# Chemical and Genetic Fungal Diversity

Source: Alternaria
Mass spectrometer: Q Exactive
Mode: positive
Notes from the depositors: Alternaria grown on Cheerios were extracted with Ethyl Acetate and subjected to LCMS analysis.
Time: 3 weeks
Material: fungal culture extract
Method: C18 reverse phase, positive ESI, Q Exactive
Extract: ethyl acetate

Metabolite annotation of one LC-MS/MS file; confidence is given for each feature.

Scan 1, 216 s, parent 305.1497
**low [<10%]** 107.0856 [C8H11+] 213.0547 [C13H9O3+] 274.9986
**mid [10-40%]** 81.0699 [C6H9+] 113.0598 [C6H9O2+] 149.0710 [C8H9N2O+] 219.0652 [C12H11O4+] 261.0757
**high [>40%]** 125.0962 [C8H13O+] 305.1496 [precursor]
Identity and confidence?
Likely formula C16H20N2O4 ([M+H]+, ion C16H21N2O4+). Confidence 0.80.

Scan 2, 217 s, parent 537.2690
**low [<10%]** 207.1017 [C12H15O3+] 249.1072 270.1420 337.1595 475.2257 507.2516
**mid [10-40%]** 209.1175 [C12H17O3+] 225.1123 [C12H17O4+] 251.1279 [C14H19O4+]
**high [>40%]** 269.1386 [C14H21O5+]
Annotation?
Ion formula C28H41O10+; adduct and structure open. Likely class: Pyrans. Confidence 0.99.

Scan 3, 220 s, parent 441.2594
**mid [10-40%]** 86.0965 [C5H12N+] 156.1020 [C8H14NO2+] 168.1385 [C10H18NO+] 178.1227 [C11H16NO+] 222.1488 [C13H20NO2+] 264.1596 [C15H22NO3+] 423.2500 [C22H35N2O6+]
**high [>40%]** 282.1701 [C15H24NO4+] 381.2385 [C20H33N2O5+] 441.2596 [precursor]
What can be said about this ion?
Best formula C22H36N2O7 as [M+H]+; not identified further.
